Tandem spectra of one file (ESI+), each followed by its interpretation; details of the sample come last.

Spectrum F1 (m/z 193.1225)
m=79.056 i=7, m=81.034 i=43 <C5H5O+>, m=81.071 i=10 <C6H9+>, m=83.087 i=7, m=89.061 i=3, m=91.055 i=14 <C7H7+>, m=93.071 i=10, m=95.050 i=18 <C6H7O+ loss of C6H10O>, m=100.077 i=7, m=105.070 i=14 <C8H9+ loss of C4H8O2>, m=107.051 i=8, m=107.087 i=5 <C8H11+ loss of C4H6O2>, m=107.960 i=11, m=109.066 i=7, m=109.960 i=9, m=119.049 i=100 <C8H7O+ loss of C4H10O>, m=119.087 i=8, m=120.053 i=18, m=129.072 i=5, m=131.087 i=6, m=133.065 i=17 <C9H9O+ loss of C3H8O>, m=133.103 i=7, m=135.044 i=93 <C8H7O2+ loss of C4H10>, m=145.030 i=3, m=147.119 i=7, m=157.101 i=10 <C12H13+ loss of 2 H2O>, m=161.060 i=12, m=170.975 i=6, m=175.114 i=5, m=177.057 i=5, m=193.125 i=13 <C12H17O2+ precursor>
Result: The ion is C12H17O2+. May be an in-source fragment. (p = 0.98). Observed at 231 s.

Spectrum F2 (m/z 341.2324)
m=79.055 i=14 <C6H7+>, m=81.070 i=39 <C6H9+>, m=83.086 i=16 <C6H11+>, m=93.070 i=12 <C7H9+>, m=95.049 i=7 <C6H7O+>, m=95.086 i=11 <C7H11+>, m=97.102 i=53 <C7H13+>, m=105.070 i=11 <C8H9+>, m=107.086 i=21 <C8H11+>, m=109.101 i=11 <C8H13+>, m=111.044 i=34 <C6H7O2+>, m=111.082 i=7, m=119.086 i=20 <C9H11+>, m=121.101 i=8 <C9H13+>, m=123.081 i=51 <C8H11O+>, m=125.096 i=68 <C8H13O+>, m=131.086 i=8 <C10H11+>, m=135.081 i=13 <C9H11O+>, m=137.096 i=34 <C9H13O+>, m=145.101 i=11 <C11H13+>, m=147.080 i=12 <C10H11O+>, m=153.091 i=9 <C9H13O2+>, m=163.114 i=17, m=165.091 i=9 <C10H13O2+>, m=171.104 i=9, m=181.122 i=11 <C11H17O2+>, m=189.112 i=59 <C9H17O4+>, m=191.109 i=12, m=227.128 i=10 <C12H19O4+>, m=255.175 i=7 <C18H23O+ loss of CH10O4>, m=273.185 i=35 <C18H25O2+ loss of CH8O3>, m=274.188 i=9, m=291.195 i=100 <C18H27O3+ loss of CH6O2>, m=292.198 i=29, m=309.206 i=12 <C18H29O4+ loss of CH4O>, m=323.222 i=10 <C19H31O4+ loss of H2O>
Result: The ion is C19H33O5+. (p = 0.99). Observed at 268 s.

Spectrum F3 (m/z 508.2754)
m=81.034 i=11 <C5H5O+>, m=81.071 i=8 <C6H9+>, m=85.029 i=79 <C4H5O2+>, m=86.033 i=5, m=87.008 i=27 <C3H3O3+>, m=91.056 i=5, m=95.086 i=14 <C7H11+>, m=97.029 i=33 <C5H5O2+>, m=97.103 i=4, m=99.045 i=14 <C5H7O2+>, m=105.019 i=100 <C3H5O4+>, m=106.023 i=4, m=109.029 i=26 <C6H5O2+>, m=109.101 i=18 <C8H13+>, m=123.117 i=22 <C9H15+>, m=127.039 i=89 <C6H7O3+>, m=128.043 i=7, m=137.133 i=6 <C10H17+>, m=145.050 i=35 <C6H9O4+>, m=159.029 i=12 <C6H7O5+>, m=179.179 i=20 <C13H23+>, m=189.042 i=4, m=213.043 i=4, m=231.050 i=38 <C9H11O7+>, m=232.057 i=5, m=249.060 i=17 <C9H13O8+>, m=289.058 i=4, m=447.356 i=5
Result: C23H42NO11+; most likely C23H38O11 as [M+NH4]+. No structure assigned. (p = 0.90). Observed at 223 s.

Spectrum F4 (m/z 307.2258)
m=79.055 i=29 <C6H7+>, m=81.070 i=56 <C6H9+>, m=83.086 i=25 <C6H11+>, m=91.055 i=29 <C7H7+>, m=93.070 i=45 <C7H9+>, m=95.086 i=40 <C7H11+>, m=97.066 i=27, m=97.103 i=16, m=105.071 i=40, m=107.086 i=87 <C8H11+>, m=109.065 i=20 <C7H9O+>, m=109.102 i=72 <C8H13+>, m=111.082 i=15, m=119.086 i=43 <C9H11+>, m=121.102 i=31 <C9H13+>, m=123.118 i=15, m=125.098 i=22, m=131.087 i=23, m=133.101 i=100 <C10H13+>, m=135.080 i=21 <C9H11O+>, m=135.119 i=23, m=145.101 i=25 <C11H13+>, m=147.117 i=24 <C11H15+>, m=149.097 i=26 <C10H13O+>, m=151.112 i=52 <C10H15O+>, m=159.117 i=20 <C12H15+>, m=161.099 i=18, m=161.135 i=14, m=171.119 i=14, m=185.133 i=17, m=263.201 i=23 <C17H27O2+ loss of C2H4O>, m=273.185 i=47 <C18H25O2+ loss of CH6O>, m=275.200 i=61 <C18H27O2+ loss of CH4O>, m=289.221 i=28, m=291.195 i=77 <C18H27O3+ loss of CH4>, m=307.230 i=38 <C19H31O3+ precursor>
Result: The ion is C19H31O3+. (p = 1.00). Observed at 308 s.

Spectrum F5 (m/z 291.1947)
m=79.055 i=4 <C6H7+>, m=81.070 i=8 <C6H9+>, m=83.086 i=4 <C6H11+>, m=87.045 i=4, m=91.055 i=4 <C7H7+>, m=93.070 i=6 <C7H9+>, m=95.051 i=3, m=95.086 i=5 <C7H11+>, m=97.102 i=5 <C7H13+>, m=105.070 i=6 <C8H9+>, m=107.086 i=6 <C8H11+>, m=109.065 i=2 <C7H9O+>, m=109.102 i=3 <C8H13+>, m=113.060 i=2, m=117.070 i=2 <C9H9+>, m=119.086 i=7 <C9H11+>, m=121.065 i=3 <C8H9O+>, m=121.101 i=4 <C9H13+>, m=123.081 i=3 <C8H11O+>, m=125.096 i=4 <C8H13O+>, m=131.086 i=6 <C10H11+>, m=133.101 i=5 <C10H13+>, m=145.101 i=6 <C11H13+>, m=147.080 i=4 <C10H11O+>, m=147.117 i=5 <C11H15+>, m=149.023 i=4, m=151.112 i=3 <C10H15O+>, m=159.117 i=3 <C12H15+>, m=161.096 i=2 <C11H13O+>, m=163.112 i=3 <C11H15O+>, m=172.099 i=4, m=186.112 i=3, m=257.189 i=3, m=273.185 i=7 <C18H25O2+ loss of H2O>, m=275.200 i=28, m=291.195 i=100 <C18H27O3+ precursor>
Result: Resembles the [M+H-2H2O]+ spectrum of FA 18:2;O3 (m/z 293.2111); the precursor differs by -H2. Ion formula C18H27O3+. The link is tentative. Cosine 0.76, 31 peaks. Observed at 301 s.

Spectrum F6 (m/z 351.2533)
m=79.055 i=30 <C6H7+>, m=81.070 i=30 <C6H9+>, m=83.086 i=8 <C6H11+>, m=91.055 i=23 <C7H7+>, m=93.070 i=47 <C7H9+>, m=95.086 i=28 <C7H11+>, m=105.070 i=32 <C8H9+>, m=107.086 i=40 <C8H11+>, m=109.102 i=17 <C8H13+>, m=117.071 i=9, m=119.086 i=37 <C9H11+>, m=121.101 i=40 <C9H13+>, m=123.117 i=8 <C9H15+>, m=131.086 i=17 <C10H11+>, m=133.101 i=45 <C10H13+>, m=135.117 i=41 <C10H15+>, m=143.085 i=7 <C11H11+>, m=145.101 i=21 <C11H13+>, m=147.117 i=53 <C11H15+>, m=149.133 i=29 <C11H17+>, m=157.101 i=12 <C12H13+>, m=159.117 i=24 <C12H15+>, m=161.132 i=48 <C12H17+>, m=163.148 i=11 <C12H19+>, m=171.117 i=18 <C13H15+>, m=173.135 i=12, m=175.151 i=19, m=185.133 i=16 <C14H17+>, m=199.151 i=10, m=231.215 i=11, m=241.195 i=37 <C18H25+>, m=242.198 i=9, m=259.206 i=100 <C18H27O+ loss of C3H8O3>, m=260.209 i=22, m=277.216 i=15 <C18H29O2+ loss of C3H6O2>, m=351.253 i=49 <C21H35O4+ precursor>
Result: The ion is C21H35O4+. (p = 1.00). Observed at 258 s.

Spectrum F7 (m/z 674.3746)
m=79.055 i=3, m=81.035 i=3, m=81.070 i=22 <C6H9+>, m=83.087 i=7, m=91.055 i=3, m=93.070 i=18 <C7H9+>, m=95.087 i=7, m=107.086 i=15 <C8H11+>, m=117.071 i=6 <C9H9+>, m=121.102 i=13 <C9H13+>, m=133.103 i=7, m=135.117 i=15 <C10H15+>, m=145.103 i=9, m=149.133 i=21 <C11H17+>, m=159.119 i=9, m=163.114 i=20, m=177.129 i=4, m=181.124 i=4, m=195.140 i=11, m=209.120 i=7, m=227.130 i=6, m=269.174 i=59 <C15H25O4+>, m=270.182 i=10, m=283.154 i=51 <C15H23O5+>, m=284.161 i=7, m=477.284 i=100 <C27H41O7+>, m=478.288 i=37
Result: C33H56NO13+; most likely C33H52O13 as [M+NH4]+. No structure assigned. (p = 0.92). Observed at 278 s.

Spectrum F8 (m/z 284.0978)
m=81.035 i=17, m=81.071 i=17, m=85.029 i=71 <C4H5O2+>, m=87.009 i=25, m=95.086 i=8 <C7H11+>, m=97.029 i=54 <C5H5O2+>, m=98.033 i=4, m=98.976 i=5, m=99.046 i=16, m=105.019 i=71 <C3H5O4+>, m=108.045 i=10, m=109.029 i=31 <C6H5O2+>, m=121.102 i=3, m=123.118 i=11, m=126.056 i=10, m=127.039 i=100 <C6H7O3+>, m=128.044 i=5, m=143.095 i=6, m=145.050 i=66 <C6H9O4+>, m=146.055 i=4, m=159.029 i=30 <C6H7O5+>, m=173.015 i=5, m=193.124 i=5, m=202.109 i=6, m=213.042 i=3, m=231.050 i=32 <C9H11O7+ loss of 2 H2O + NH3>, m=248.080 i=4, m=249.062 i=4 <C9H13O8+ loss of H2O + NH3>, m=267.162 i=4
Result: C9H18NO9+; most likely C9H14O9 as [M+NH4]+. No structure assigned. (p = 0.94). Observed at 218 s.
Ranked candidates for C9H14O9 [M+NH4]+: O=C(O)CC(=O)OCC1OC(O)C(O)C(O)C1O: 38%; other: 62%

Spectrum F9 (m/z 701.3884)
m=79.055 i=22, m=81.071 i=35 <C6H9+>, m=83.087 i=15, m=91.056 i=18 <C4H8FO+>, m=93.070 i=22, m=95.086 i=36 <C7H11+>, m=97.102 i=22 <C7H13+>, m=105.071 i=18 <C5H10FO+>, m=107.087 i=17 <C5H12FO+>, m=109.102 i=26 <C8H13+>, m=119.087 i=20 <C6H12FO+>, m=121.101 i=24 <C9H13+>, m=123.118 i=7, m=125.098 i=17, m=131.087 i=17 <C7H12FO+>, m=133.101 i=24 <C10H13+>, m=135.118 i=7, m=145.103 i=15 <C8H14FO+>, m=147.119 i=15 <C8H16FO+>, m=157.103 i=12 <C9H14FO+>, m=159.119 i=15 <C9H16FO+>, m=171.118 i=9, m=173.135 i=11 <C10H18FO+>, m=181.103 i=14, m=184.073 i=100 <C4H11FN3O4+>, m=195.119 i=7, m=227.129 i=9, m=303.128 i=16 <C12H17F2N4O3+>, m=335.264 i=17, m=349.134 i=7, m=447.352 i=7, m=525.369 i=14, m=526.374 i=17, m=573.499 i=15, m=683.378 i=30 <C41H49F2N4O3+ loss of H2O>, m=684.396 i=16
Result: Precursor ion composition C41H51F2N4O4+; no structure assigned. Observed at 313 s.

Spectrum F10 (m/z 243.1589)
m=79.055 i=7 <C6H7+>, m=81.034 i=50 <C5H5O+>, m=81.070 i=11 <C6H9+>, m=83.050 i=9 <C5H7O+>, m=83.086 i=30 <C6H11+>, m=85.030 i=4, m=91.055 i=11 <C7H7+>, m=93.070 i=5 <C7H9+>, m=95.050 i=23 <C6H7O+>, m=95.087 i=4 <C7H11+>, m=97.103 i=4, m=105.070 i=9 <C8H9+>, m=107.086 i=6 <C8H11+>, m=109.103 i=4, m=111.045 i=4, m=111.081 i=16 <C7H11O+>, m=114.093 i=4, m=119.086 i=12 <C9H11+>, m=121.101 i=6 <C9H13+>, m=129.070 i=7 <C10H9+>, m=131.086 i=8 <C10H11+>, m=133.101 i=8 <C10H13+>, m=147.117 i=17 <C11H15+ loss of C2H8O4>, m=149.098 i=7, m=157.101 i=18 <C12H13+ loss of CH10O4>, m=165.130 i=4, m=175.112 i=24 <C12H15O+ loss of CH8O3>, m=176.115 i=5, m=193.097 i=3, m=193.122 i=100 <C12H17O2+ loss of CH6O2>, m=194.126 i=15, m=211.133 i=71 <C12H19O3+ loss of CH4O>, m=212.136 i=13, m=225.149 i=12 <C13H21O3+ loss of H2O>, m=226.183 i=4, m=226.219 i=4
Result: C13H23O4+; most likely C13H22O4 as [M+H]+. No structure assigned. (p = 0.96). Observed at 230 s.

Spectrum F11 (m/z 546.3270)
m=79.056 i=3, m=81.070 i=15 <C6H9+>, m=91.056 i=8, m=93.071 i=8, m=95.087 i=8, m=97.066 i=6, m=105.071 i=16, m=107.087 i=5 <C8H11+>, m=119.086 i=12 <C9H11+>, m=131.087 i=6, m=133.101 i=18 <C10H13+>, m=135.119 i=7, m=145.103 i=6, m=147.117 i=11 <C11H15+>, m=149.134 i=5, m=159.117 i=10 <C12H15+>, m=161.135 i=5, m=179.145 i=8, m=259.211 i=7, m=275.200 i=36 <C18H27O2+>, m=276.209 i=9, m=349.237 i=100 <C21H33O4+>, m=350.240 i=33, m=351.251 i=10
Result: C27H48NO10+; most likely C27H44O10 as [M+NH4]+. No structure assigned. (p = 0.92). Observed at 265 s.

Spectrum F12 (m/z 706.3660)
m=79.055 i=5 <C6H7+>, m=81.035 i=23, m=81.071 i=6, m=83.050 i=5 <C5H7O+>, m=83.087 i=17, m=85.029 i=6 <C4H5O2+>, m=91.056 i=14, m=93.071 i=8 <C7H9+>, m=95.051 i=15, m=107.086 i=8 <C8H11+>, m=111.082 i=14, m=119.087 i=11 <C9H11+>, m=121.102 i=5 <C9H13+>, m=133.101 i=34 <C10H13+>, m=147.118 i=5 <C11H15+>, m=149.098 i=5, m=157.103 i=7, m=161.098 i=8, m=163.113 i=5, m=175.113 i=6, m=179.109 i=15, m=189.093 i=5, m=193.122 i=57 <C12H17O2+>, m=211.133 i=77 <C12H19O3+>, m=212.139 i=6, m=225.116 i=14 <C15H15NO+•>, m=267.164 i=22, m=283.157 i=16 <C18H21NO2+•>, m=285.174 i=38, m=299.148 i=78 <C15H23O6+>, m=300.157 i=15 <C15H24O6+•>, m=477.458 i=5, m=491.273 i=21, m=509.274 i=100 <C27H41O9+>, m=510.276 i=28, m=554.307 i=5
Result: The ion is C33H56NO15+. (p = 0.95). Observed at 227 s.

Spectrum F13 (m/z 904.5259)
m=79.055 i=12 <C6H7+>, m=81.034 i=27 <C5H5O+>, m=81.070 i=23 <C6H9+>, m=83.086 i=21 <C6H11+>, m=85.029 i=13 <C4H5O2+>, m=91.055 i=13 <C7H7+>, m=93.070 i=17 <C7H9+>, m=95.050 i=16 <C6H7O+>, m=95.086 i=20 <C7H11+>, m=97.029 i=6 <C5H5O2+>, m=105.070 i=11 <C8H9+>, m=107.086 i=13 <C8H11+>, m=109.101 i=11 <C8H13+>, m=111.081 i=11 <C7H11O+>, m=119.086 i=16 <C9H11+>, m=121.101 i=16 <C9H13+>, m=131.086 i=9 <C10H11+>, m=133.101 i=14 <C10H13+>, m=135.117 i=9 <C10H15+>, m=147.117 i=16 <C11H15+>, m=157.101 i=12 <C12H13+>, m=175.112 i=17 <C12H15O+>, m=193.122 i=62 <C12H17O2+>, m=194.126 i=9, m=211.133 i=77 <C12H19O3+>, m=212.136 i=10, m=261.221 i=13 <C18H29O+>, m=267.159 i=18 <C15H23O4+>, m=285.169 i=74 <C15H25O5+>, m=286.173 i=12, m=335.258 i=87 <C21H35O3+>, m=336.261 i=22, m=527.373 i=16 <C33H51O5+>, m=528.376 i=6, m=545.383 i=100 <C33H53O6+>, m=546.387 i=43
Result: C45H78NO17+; most likely C45H74O17 as [M+NH4]+. No structure assigned. (p = 0.95). Observed at 311 s.

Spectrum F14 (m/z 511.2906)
m=79.056 i=21, m=81.070 i=51 <C6H9+>, m=85.029 i=28 <C4H5O2+>, m=91.041 i=14, m=91.055 i=28 <C7H7+>, m=93.070 i=39 <C7H9+>, m=95.087 i=21, m=97.029 i=24 <C5H5O2+>, m=97.065 i=22 <C6H9O+>, m=105.070 i=56 <C8H9+>, m=107.086 i=23 <C8H11+>, m=109.103 i=13, m=117.071 i=14, m=119.086 i=57 <C9H11+>, m=121.101 i=22 <C9H13+>, m=127.041 i=14, m=131.086 i=32 <C10H11+>, m=133.101 i=69 <C10H13+>, m=135.117 i=23 <C10H15+>, m=145.103 i=33, m=147.117 i=39 <C11H15+>, m=149.135 i=17, m=159.117 i=33 <C12H15+>, m=161.135 i=28, m=171.119 i=14, m=173.135 i=15, m=175.151 i=14, m=179.146 i=18, m=241.199 i=25, m=257.194 i=18, m=259.210 i=59, m=275.201 i=100 <C18H27O2+>, m=276.204 i=29, m=349.237 i=35 <C21H33O4+>, m=350.246 i=14 <C21H34O4+•>, m=351.253 i=42 <C21H35O4+>
Result: The ion is C27H43O9+. (p = 0.93). Observed at 264 s.

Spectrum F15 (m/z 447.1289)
m=81.071 i=3, m=85.030 i=4, m=121.103 i=3, m=127.041 i=3, m=133.065 i=22 <C9H9O+>, m=148.077 i=4, m=181.125 i=3, m=257.132 i=10, m=287.055 i=76 <C15H11O6+>, m=299.055 i=31 <C16H11O6+>, m=313.071 i=23 <C17H13O6+>, m=314.079 i=4, m=315.052 i=5 <C16H11O7+>, m=323.059 i=3, m=325.076 i=10, m=337.076 i=10, m=351.087 i=19 <C20H15O6+ loss of C2H8O4>, m=352.096 i=9, m=353.066 i=26 <C19H13O7+ loss of C3H10O3>, m=354.072 i=4, m=379.081 i=100 <C21H15O7+ loss of CH8O3>, m=380.084 i=35, m=381.090 i=4, m=395.085 i=11, m=397.091 i=34 <C21H17O8+ loss of CH6O2>, m=398.103 i=11, m=415.108 i=10
Result: C22H23O10+; most likely C22H22O10 as [M+H]+. No structure assigned. (p = 0.91). Observed at 213 s.

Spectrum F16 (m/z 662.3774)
m=79.056 i=15, m=81.035 i=36, m=81.071 i=15, m=83.050 i=6, m=83.087 i=16, m=85.030 i=8 <C4H5O2+>, m=91.056 i=16, m=93.070 i=23 <C7H9+>, m=95.050 i=19, m=95.087 i=6, m=97.066 i=7 <C6H9O+>, m=97.102 i=6 <C7H13+>, m=107.087 i=19, m=111.082 i=19, m=119.087 i=10 <C9H11+>, m=135.117 i=63 <C10H15+>, m=145.103 i=15, m=147.118 i=10 <C11H15+>, m=163.114 i=14, m=175.114 i=18, m=181.125 i=19, m=193.122 i=72 <C12H17O2+>, m=194.128 i=6, m=211.136 i=73 <C15H17N+•>, m=212.138 i=5, m=255.159 i=100 <C14H23O4+>, m=256.165 i=6, m=267.159 i=31 <C15H23O4+>, m=285.170 i=38 <C15H25O5+>, m=286.175 i=6, m=447.275 i=60, m=448.280 i=7, m=465.223 i=7, m=465.285 i=80 <C26H41O7+>, m=466.289 i=35, m=467.299 i=6 <C26H43O7+>
Result: The ion is C32H56NO13+. (p = 0.93). Observed at 247 s.

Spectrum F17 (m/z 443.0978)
m=81.071 i=5 <C6H9+>, m=85.030 i=4, m=100.077 i=11, m=123.119 i=22, m=133.066 i=3, m=147.045 i=6 <C9H7O2+>, m=149.062 i=3, m=156.140 i=22, m=274.169 i=15, m=299.059 i=4, m=311.059 i=6, m=313.071 i=49 <C17H13O6+>, m=314.076 i=5, m=323.054 i=33, m=324.063 i=5, m=337.076 i=14, m=338.079 i=3, m=339.050 i=48 <C18H11O7+>, m=340.060 i=16, m=341.067 i=4 <C18H13O7+>, m=351.055 i=11, m=365.066 i=43 <C20H13O7+ loss of C2H6O3>, m=366.076 i=11, m=369.065 i=6, m=393.061 i=49 <C21H13O8+ loss of CH6O2>, m=394.070 i=11 <C21H14O8+•>, m=396.280 i=10, m=411.021 i=5, m=411.071 i=100 <C21H15O9+ loss of CH4O>, m=412.075 i=37, m=425.086 i=24 <C22H17O9+ loss of H2O>, m=426.097 i=3, m=443.104 i=17
Result: C22H19O10+; most likely C22H18O10 as [M+H]+. No structure assigned. (p = 0.91). Observed at 252 s.

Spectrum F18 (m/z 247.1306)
m=86.061 i=3, m=87.045 i=47 <C4H7O2+>, m=88.049 i=2, m=93.071 i=3, m=101.060 i=18 <C5H9O2+>, m=107.087 i=2, m=114.093 i=3, m=124.087 i=28, m=130.088 i=3, m=152.930 i=2, m=172.096 i=18, m=186.113 i=16, m=247.131 i=100 <C13H20NaO3+ precursor>
Result: The ion is C13H20NaO3+. Another ion of the same compound would help confirm this. (p = 0.97). Observed at 259 s.

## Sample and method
Organism or sample type: Zea mays
MS platform: Q-Exactive
This injection: health: healthy; method: Q-Exactive LC-MS/MS
Data set: 3D-Maize I
